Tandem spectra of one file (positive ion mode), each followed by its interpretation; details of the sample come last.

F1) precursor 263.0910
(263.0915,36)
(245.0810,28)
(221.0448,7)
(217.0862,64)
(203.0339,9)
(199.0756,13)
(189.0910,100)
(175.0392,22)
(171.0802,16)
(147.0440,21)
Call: Ion C14H15O5+, likely [M+H]+ of C14H14O5; structure open. Estimated probability 0.94. Eluted at 183 s.
Possible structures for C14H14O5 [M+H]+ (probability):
  3-butyl-4-(3,4-dihydroxyphenyl)furan-2,5-dione, CCCCC1=C(c2ccc(O)c(O)c2)C(=O)OC1=O (0.15)
  O=Cc1c(O)c2c(c3c1CC(O)OC3=O)CCCC2 (0.09)
  not listed (0.76)
Annotated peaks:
  263.0915 precursor
  245.0810 C14H13O4+ (H2O lost)
  221.0448 C11H9O5+ (C3H6 lost)
  217.0862 C13H13O3+ (CH2O2 lost)
  203.0339 C11H7O4+ (C3H8O lost)
  199.0756 C13H11O2+ (CH2O2 + H2O lost)
  189.0910 C12H13O2+ (C2H2O3 lost)
  175.0392 C10H7O3+ (C4H8O2 lost)
  171.0802 C12H11O+ (C2H4O4 lost)
  147.0440 C9H7O2+

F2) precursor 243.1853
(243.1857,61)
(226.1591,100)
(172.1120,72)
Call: Ion C16H23N2+, likely [M+H]+ of C16H22N2; structure open. Estimated probability 0.97. Eluted at 196 s.
Annotated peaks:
  243.1857 precursor
  226.1591 C16H20N+ (NH3 lost)
  172.1120 C12H14N+ (C4H9N lost)

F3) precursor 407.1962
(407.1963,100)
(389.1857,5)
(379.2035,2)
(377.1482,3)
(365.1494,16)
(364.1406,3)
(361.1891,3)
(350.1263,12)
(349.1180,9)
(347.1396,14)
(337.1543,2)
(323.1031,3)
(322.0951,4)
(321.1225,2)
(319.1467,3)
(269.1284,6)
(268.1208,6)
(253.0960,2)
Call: The ion is C24H27N2O4+. Estimated probability 0.98. Eluted at 206 s.
Annotated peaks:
  407.1963 precursor
  389.1857 C24H25N2O3+ (H2O lost)
  379.2035 C23H27N2O3+ (CO lost)
  377.1482 C22H21N2O4+ (C2H6 lost)
  365.1494 C21H21N2O4+ (C3H6 lost)
  364.1406 C21H20N2O4+•
  361.1891 C23H25N2O2+ (CH2O2 lost)
  350.1263 C20H18N2O4+•
  349.1180 C20H17N2O4+ (C4H10 lost)
  347.1396 C21H19N2O3+ (C3H8O lost)
  337.1543 C20H21N2O3+ (C4H6O lost)
  323.1031 C18H15N2O4+ (C6H12 lost)
  322.0951 C18H14N2O4+•
  321.1225 C19H17N2O3+ (C5H10O lost)
  269.1284 C16H17N2O2+
  268.1208 C16H16N2O2+•
  253.0960 C15H13N2O2+

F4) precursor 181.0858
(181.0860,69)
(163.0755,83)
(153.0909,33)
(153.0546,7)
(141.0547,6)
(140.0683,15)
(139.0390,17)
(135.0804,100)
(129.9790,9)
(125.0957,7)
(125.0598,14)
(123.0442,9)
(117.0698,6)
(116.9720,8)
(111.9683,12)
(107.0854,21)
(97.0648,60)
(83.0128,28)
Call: Ion C10H13O3+, likely [M+H]+ of C10H12O3; structure open. Estimated probability 0.70. Eluted at 212 s.
Possible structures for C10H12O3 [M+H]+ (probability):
  CC1=C(O)C(=O)C(C(C)C)=CC1=O (0.24)
  not listed (0.76)
Annotated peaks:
  181.0860 precursor
  163.0755 C10H11O2+ (H2O lost)
  153.0909 C9H13O2+ (CO lost)
  153.0546 C8H9O3+ (C2H4 lost)
  141.0547 C7H9O3+ (C3H4 lost)
  139.0390 C7H7O3+ (C3H6 lost)
  135.0804 C9H11O+ (CH2O2 lost)
  125.0957 C8H13O+ (C2O2 lost)
  125.0598 C7H9O2+ (C3H4O lost)
  123.0442 C7H7O2+ (C3H6O lost)
  117.0698 C9H9+ (CH2O2 + H2O lost)
  107.0854 C8H11+ (C2H2O3 lost)
  97.0648 C6H9O+ (C4H4O2 lost)
  83.0128 C4H3O2+ (C6H10O lost)

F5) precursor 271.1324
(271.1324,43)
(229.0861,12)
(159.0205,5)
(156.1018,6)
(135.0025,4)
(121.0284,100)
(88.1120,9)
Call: Ion C17H19O3+, likely [M+H]+ of C17H18O3; structure open. Likely class: Benzene and substituted derivatives. Estimated probability 0.98. Eluted at 230 s.
Annotated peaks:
  271.1324 precursor
  229.0861 C14H13O3+ (C3H6 lost)
  121.0284 C7H5O2+

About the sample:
Species: Homo sapiens
Instrument: Q Exactive
Preparation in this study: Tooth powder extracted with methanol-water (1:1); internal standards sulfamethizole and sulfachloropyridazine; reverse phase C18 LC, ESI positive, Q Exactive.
Extract: methanol-water (1:1)
Material: tooth powder
Clinical group: no disease reported
Method: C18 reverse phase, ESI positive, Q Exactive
Project: phase2 1000 teeth
Repository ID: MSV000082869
